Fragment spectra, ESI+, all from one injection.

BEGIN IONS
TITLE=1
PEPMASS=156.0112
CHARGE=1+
41.0386 58 C3H5+
43.0188 56 C2H3O+
54.9864 59
55.9349 81
65.0388 999 C5H5+ loss of CHNO2S
69.0691 57
72.9359 94
80.0495 304 C5H6N+ loss of CO2S
82.0624 51
92.0495 876 C6H6N+ loss of O2S
108.0444 486 C6H6NO+ loss of OS
113.0272 43
END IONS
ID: Ion formula C6H6NO2S+; adduct and structure open. (p = 1.00). Elutes at 552 s.
Possible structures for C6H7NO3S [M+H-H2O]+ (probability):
Aniline-2-sulfonic acid, Nc1ccccc1S(=O)(=O)O, p=50%
Sulfanilic acid, Nc1ccc(S(=O)(=O)O)cc1, p=5%
not listed, p=45%

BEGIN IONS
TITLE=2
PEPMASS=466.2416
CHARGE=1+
110.0712 999 C5H8N3+
223.1545 75
225.0978 87 C9H13N4O3+
234.1339 57
248.1132 82
250.1291 50
251.1492 184
260.1126 244
268.1394 57 C11H18N5O3+
278.1240 315 C12H16N5O3+
290.1599 168
296.1345 777 C12H18N5O4+
308.1345 118 C13H18N5O4+
308.1696 152 C14H22N5O3+
325.1609 68 C13H21N6O4+
336.1662 68 C15H22N5O4+
353.1554 106 C14H21N6O5+
381.2237 93 C17H29N6O4+ loss of C3H3NO2
393.1863 52 C17H25N6O5+ loss of C3H7NO
395.2035 52 C17H27N6O5+ loss of C3H5NO
405.1879 159 C18H25N6O5+ loss of C2H7NO
409.2184 139 C18H29N6O5+ loss of C2H3NO
420.2353 50 C19H30N7O4+ loss of CH2O2
421.2178 69 C19H29N6O5+ loss of CH3NO
423.1972 201 C18H27N6O6+ loss of C2H5N
438.2448 293 C19H32N7O5+ loss of CO
448.2285 135 C20H30N7O5+ loss of H2O
466.2394 491 C20H32N7O6+ (precursor)
END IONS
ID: C20H32N7O6+; most likely C20H31N7O6 as [M+H]+. No structure assigned. Class: Carboxylic acids and derivatives. (p = 0.96). Elutes at 553 s.

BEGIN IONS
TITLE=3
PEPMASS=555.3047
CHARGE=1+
70.0647 51 C4H8N+
371.2081 29 C20H27N4O3+
408.2331 39 C18H30N7O4+
510.2806 25 C26H36N7O4+ loss of CH3NO
527.3080 510 C26H39N8O4+ loss of CO
528.3112 99
555.3026 999 C27H39N8O5+ (precursor)
END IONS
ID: C27H39N8O5+; most likely C27H38N8O5 as [M+H]+. No structure assigned. Class: Carboxylic acids and derivatives. (p = 0.94). Elutes at 562 s.
Possible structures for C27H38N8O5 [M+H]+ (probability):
N=C(N)NCCCC1NC(=O)C(Cc2ccccc2)NC(=O)CNC(=O)C2CCCN2C(=O)C2CCCN2C1=O (in silico), p=7%
N=C(N)NCCCC1NC(=O)C2CCCN2C(=O)C(Cc2ccccc2)NC(=O)CNC(=O)C2CCCN2C1=O (in silico), p=5%
N=C(N)NCCCC1NC(=O)C2CCCN2C(=O)CNC(=O)C2CCCN2C(=O)C(Cc2ccccc2)NC1=O (in silico), p=3%
not listed, p=85%

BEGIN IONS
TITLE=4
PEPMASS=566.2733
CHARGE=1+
44.0510 42
86.0962 42 C5H12N+
110.0722 90
129.0989 46
159.0919 42 C10H11N2+
166.0594 236
189.1529 46
223.1502 60 C6H19N6O3+
234.1223 178 C12H16N3O2+
251.1494 999
252.1482 69 C16H18N3+
316.1282 52
324.1387 57 C23H18NO+
402.6924 42
435.1771 48
437.2294 398 C23H29N6O3+
453.1868 164 C22H25N6O5+
458.2096 42
481.1825 318 C23H25N6O6+ loss of C5H11N
482.1817 64
538.2784 87 C27H36N7O5+ loss of CO
566.2737 620 C28H36N7O6+ (precursor)
END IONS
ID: C28H36N7O6+; most likely C28H35N7O6 as [M+H]+. No structure assigned. (p = 0.95). Elutes at 562 s.

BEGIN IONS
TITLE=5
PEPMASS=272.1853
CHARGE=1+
60.0811 66 C3H10N+
83.0855 94 C6H11+
85.0279 999 C4H5O2+
213.1113 144 C11H17O4+ loss of C3H9N
272.1837 151 C14H26NO4+ (precursor)
END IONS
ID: [M+H]+ of CAR 7:1, C14H25NO4 (rule-based lipid annotation). Elutes at 577 s.

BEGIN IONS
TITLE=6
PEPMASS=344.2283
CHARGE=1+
45.0339 727 C2H5O+
89.0597 999 C4H9O2+
133.0856 443 C6H13O3+
177.1112 80 C8H17O4+
327.1996 44 C14H31O8+ loss of NH3
END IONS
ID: [M+NH4]+ of C14H30O8: heptaethylene glycol, OCCOCCOCCOCCOCCOCCOCCO, or an isomer much like it. (p = 0.96). Elutes at 580 s.
Possible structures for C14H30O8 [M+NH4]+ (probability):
heptaethylene glycol, OCCOCCOCCOCCOCCOCCOCCO, p=48%
not listed, p=52%

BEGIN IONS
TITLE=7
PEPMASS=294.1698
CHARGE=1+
58.0658 126 C3H8N+
85.0281 999 C4H5O2+
89.0431 72
97.0666 54
101.0927 75
105.0681 202
108.0813 183 C7H10N+
112.0709 56
116.0695 72 C5H10NO2+
124.9653 83
127.0718 135
132.0648 80 C5H10NO3+
144.1005 108
146.0580 84
154.9792 71
161.0625 86
188.0720 110
191.0630 58
191.9518 58
204.9784 86
207.0981 73
211.1169 105
214.1192 64
215.8340 69
220.8266 92
246.0401 94
288.1023 75
294.1682 175 C16H24NO4+ (precursor)
END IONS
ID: Ion formula C16H24NO4+; adduct and structure open. (p = 0.97). Elutes at 588 s.

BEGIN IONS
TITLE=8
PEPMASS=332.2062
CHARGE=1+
56.0500 313 C3H6N+
60.0813 209 C3H10N+
61.0109 105
70.0655 69 C4H8N+
85.0285 497 C4H5O2+
97.1009 222 C7H13+
104.0529 226
107.0842 56
112.0876 46
125.0957 294 C8H13O+
143.1061 116 C8H15O2+
144.1014 77 C7H14NO2+
153.0904 309 C9H13O2+
171.1005 999 C9H15O3+
255.1222 195 C13H19O5+ loss of C3H11NO
332.2059 801 C16H30NO6+ (precursor)
END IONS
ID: Lipid: CAR 9:1;O2 (C16H29NO6, [M+H]+). The places of the oxygens and of any double bond are not determined. Elutes at 589 s.

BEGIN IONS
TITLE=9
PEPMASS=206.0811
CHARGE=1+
118.0651 999 C8H8N+ (*c1c[nH]c2ccccc12)
130.0647 758 C9H8N+ indolylmethyl (quinolinium)
131.0726 81
132.0804 274 C9H10N+ (*Cc1c[nH]c2ccccc12)
142.0641 90 C10H8N+ loss of CH2O2 + H2O
143.0724 62
144.0805 179 C10H10N+ loss of CH2O3
146.0594 413 C9H8NO+ loss of C2H4O2
160.0750 368 C10H10NO+ loss of CH2O2
170.0597 445 C11H8NO+ loss of 2 H2O
188.0701 374 C11H10NO2+ loss of H2O
206.0799 50 C11H12NO3+ (precursor)
END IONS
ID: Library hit: Indolelactic acid; C11H11NO3; [M+H]+; O=C(O)C(O)Cc1c[nH]c2ccccc12. Elutes at 598 s.

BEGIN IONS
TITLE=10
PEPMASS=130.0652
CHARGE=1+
51.0235 10 C4H3+ loss of C5H5N
55.9343 21
56.9424 102
71.9301 10
72.9371 16
77.0386 177 C6H5+ loss of C3H3N
102.0461 8
103.0541 207 C8H7+ loss of HCN
128.0486 35
130.0648 999 C9H8N+ (precursor)
END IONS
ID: Ion formula C9H8N+; adduct and structure open. May be an in-source fragment. (p = 1.00). Elutes at 601 s.

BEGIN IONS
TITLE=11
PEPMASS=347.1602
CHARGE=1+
255.1115 143 C15H15N2O2+ loss of C3H8O3
256.0969 65 C15H14NO3+ loss of C3H9NO2
273.1221 748 C15H17N2O3+ loss of C3H6O2
274.1077 182 C15H16NO4+ loss of C3H7NO
287.1375 108 C16H19N2O3+ loss of C2H4O2
315.1325 999 C17H19N2O4+ loss of CH4O
316.1364 50
329.1480 311 C18H21N2O4+ loss of H2O
347.1587 488 C18H23N2O5+ (precursor)
END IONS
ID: Ion formula C18H23N2O5+; adduct and structure open. (p = 0.99). Elutes at 602 s.

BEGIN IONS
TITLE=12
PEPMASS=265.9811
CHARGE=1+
117.0568 635 C8H7N+•
143.0721 312 C10H9N+•
145.0514 98
169.0516 56
195.9740 61 C8H7BrN+ loss of C3H2O2
223.9697 999 C9H7BrNO+ loss of C2H2O
265.9799 69 C11H9BrNO2+ (precursor)
END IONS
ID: Ion formula probably C11H9BrNO2+. (p = 0.79). Elutes at 608 s.

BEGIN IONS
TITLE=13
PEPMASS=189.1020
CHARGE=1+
42.0345 13
44.0496 38
56.0496 188 C3H6N+
58.0652 176 C3H8N+
77.0385 49 C6H5+
91.0543 16 C7H7+ loss of C4H6N2O
96.0681 64
98.0592 25 C5H8NO+ loss of C6H5N
103.0524 17
104.0494 133 C7H6N+ loss of C4H7NO
106.0646 75 C7H8N+ loss of C4H5NO
117.0681 38
118.0647 56 C8H8N+ loss of C3H5NO
120.0802 53 C8H10N+ loss of C3H3NO
130.0650 57 C9H8N+ loss of C2H5NO
131.0726 99 C9H9N+•
132.0794 24
133.0518 18
133.0744 18
144.0801 56 C10H10N+ loss of CH3NO
145.0768 19
146.0850 82
147.0907 123 C9H11N2+ loss of C2H2O
157.0507 16
161.1072 79 C10H13N2+ loss of CO
172.0734 26
174.0781 89 C10H10N2O+•
189.1013 999 C11H13N2O+ (precursor)
END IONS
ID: [M+H]+ of C11H12N2O. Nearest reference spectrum Antipyrine, Cc1cc(=O)n(-c2ccccc2)n1C; the fit is partial, so an isomer is as likely. Elutes at 610 s.

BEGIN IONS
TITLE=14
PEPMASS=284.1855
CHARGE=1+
60.0813 112 C3H10N+
85.0285 999 C4H5O2+
95.0856 115 C7H11+
107.0729 48
123.0799 57 C8H11O+
136.0754 231 C8H10NO+
205.0699 502
220.0569 41
225.1108 50 C12H17O4+ loss of C3H9N
284.1849 57 C15H26NO4+ (precursor)
END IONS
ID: Lipid: CAR 8:2 (C15H25NO4, [M+H]+). Double-bond position and branching are not determined. Elutes at 613 s.

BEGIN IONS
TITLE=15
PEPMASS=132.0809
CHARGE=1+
67.9350 179
77.0391 70 C6H5+ loss of C3H5N
86.0960 31
90.9029 45
105.0699 112 C8H9+ loss of HCN
115.0544 292 C9H7+ loss of NH3
117.0571 748 C8H7N+•
130.0645 110
132.0805 999 C9H10N+ (precursor)
END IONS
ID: Ion formula C9H10N+; adduct and structure open. (p = 1.00). Elutes at 616 s.

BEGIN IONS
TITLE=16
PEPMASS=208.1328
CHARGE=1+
79.0536 49 C6H7+
94.0662 61
106.0646 631 C7H8N+
107.0725 144 C7H9N+•
120.0805 95 C8H10N+ loss of C4H8O2
162.1266 999 C11H16N+ loss of CH2O2
190.1232 108 C12H16NO+ loss of H2O
208.1313 105 C12H18NO2+ (precursor)
END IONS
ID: Ion formula C12H18NO2+; adduct and structure open. (p = 1.00). Elutes at 628 s.

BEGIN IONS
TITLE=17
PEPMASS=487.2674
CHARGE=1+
72.0813 40 C4H10N+
86.0966 45 C5H12N+
110.0710 798 C5H8N3+
138.0652 138 C6H8N3O+
156.0767 91 C6H10N3O2+
157.1323 47 C8H17N2O+
285.1322 89
303.1438 999 C15H19N4O3+
304.1480 67
304.1760 150 C15H22N5O2+
322.1859 563 C15H24N5O3+
340.1991 59
416.2271 59 C21H30N5O4+ loss of C3H5NO
452.2281 50 C24H30N5O4+ loss of H2O + NH3
469.2524 63 C24H33N6O4+ loss of H2O
487.2678 657 C24H35N6O5+ (precursor)
END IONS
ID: C24H35N6O5+; most likely C24H34N6O5 as [M+H]+. No structure assigned. Class: Polypeptides. (p = 0.99). Elutes at 633 s.
Possible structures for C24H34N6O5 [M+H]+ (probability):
CC(C)CC(NC(=O)C(C)N)C(=O)NC(Cc1cnc[nH]1)C(=O)NC(Cc1ccccc1)C(=O)O (in silico), p=15%
CCC(C)C(NC(=O)C(C)N)C(=O)NC(Cc1cnc[nH]1)C(=O)NC(Cc1ccccc1)C(=O)O (in silico), p=6%
not listed, p=79%

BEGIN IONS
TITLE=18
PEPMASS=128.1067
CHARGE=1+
41.0391 169 C3H5+ loss of C4H9NO
46.0293 999 CH4NO+ loss of C6H10
51.9400 116
54.9473 86
55.0546 876 C4H7+ loss of C3H7NO
55.9459 54
57.9353 94
58.9428 212
67.9338 68
70.0642 41 C4H8N+ loss of C3H6O
71.9296 96
83.0855 310 C6H11+ loss of CH3NO
85.9409 51
94.0648 41 C6H8N+ loss of CH6O
96.9382 47
98.9604 73
99.9680 48
100.0738 52
END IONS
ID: C7H14NO+; most likely C7H13NO as [M+H]+. No structure assigned. (p = 0.96). Elutes at 634 s.
Possible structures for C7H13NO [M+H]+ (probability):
N-Cyclohexylformamide, O=CNC1CCCCC1, p=42%
not listed, p=58%

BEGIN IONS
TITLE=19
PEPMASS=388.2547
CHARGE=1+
45.0343 619 C2H5O+
89.0601 999 C4H9O2+
133.0859 612 C6H13O3+
177.1116 114 C8H17O4+
371.2266 64 C16H35O9+ loss of NH3
END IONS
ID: [M+NH4]+ of C16H34O9: Octaethylene glycol, OCCOCCOCCOCCOCCOCCOCCOCCO, or an isomer much like it. (p = 0.93). Elutes at 642 s.
Possible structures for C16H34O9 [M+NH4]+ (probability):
Octaethylene glycol, OCCOCCOCCOCCOCCOCCOCCOCCO, p=44%
not listed, p=56%

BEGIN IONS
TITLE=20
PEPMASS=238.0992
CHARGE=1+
55.0546 193 C4H7+
56.0498 37 C3H6N+
70.0651 40 C4H8N+
71.0731 200
72.0810 212 C4H10N+
73.0651 26 C4H9O+
103.0544 72 C8H7+
130.0645 49 C9H8N+
131.0727 371 C9H9N+•
132.0800 124 C9H10N+
139.0305 618 C8H8Cl+ loss of C5H9NO
166.0412 369 C9H9ClN+ loss of C4H8O
167.0248 120 C9H8ClO+ loss of C4H9N
167.0487 582 C9H10ClN+•
168.0558 39
182.0367 52 C9H9ClNO+ loss of C4H8
184.0519 76 C9H11ClNO+ loss of C4H6
185.1189 31
196.0882 27 C11H15ClN+ loss of C2H2O
220.0885 61 C13H15ClN+ loss of H2O
238.0986 999 C13H17ClNO+ (precursor)
END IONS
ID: Ion formula C13H17ClNO+; adduct and structure open. Class: Oxazinanes. (p = 1.00). Elutes at 645 s.

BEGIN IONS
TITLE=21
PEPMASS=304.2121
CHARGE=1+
60.0813 148 C3H10N+
85.0289 999 C4H5O2+
103.0389 54 C4H7O3+
125.0960 76 C8H13O+
144.1020 45 C7H14NO2+
145.0490 100 C6H9O4+
227.1270 41 C12H19O4+ loss of C3H11NO
304.2112 258 C15H30NO5+ (precursor)
END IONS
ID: Lipid: CAR 8:0;O (C15H29NO5, [M+H]+). Only the carbons, unsaturation and extra oxygens of the chain are known. Elutes at 646 s.

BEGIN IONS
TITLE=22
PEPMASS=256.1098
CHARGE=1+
55.0539 59 C4H7+
69.0697 61
71.0733 74
72.0810 59 C4H10N+
84.0443 117
88.0767 72
111.0788 45
129.0645 42
130.0492 166
131.0731 196 C9H9N+•
139.0296 127
166.0414 201 C9H9ClN+ loss of C4H10O2
167.0247 66 C9H8ClO+ loss of C4H11NO
167.0483 262 C9H10ClN+•
182.0348 62
238.0988 999 C13H17ClNO+ loss of H2O
END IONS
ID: Formula C13H18ClNO2, ion [M+H]+. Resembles Radafaxine (CC1NC(C)(C)COC1(O)c1cccc(Cl)c1) but not peak for peak; possibly an isomer. Alternative with the same formula: hydroxybupropion (CC(NC(C)(C)CO)C(=O)c1cccc(Cl)c1). Elutes at 649 s.

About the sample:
Source: Homo sapiens
MS platform: 6545 Q-TOF LC/MS
Study: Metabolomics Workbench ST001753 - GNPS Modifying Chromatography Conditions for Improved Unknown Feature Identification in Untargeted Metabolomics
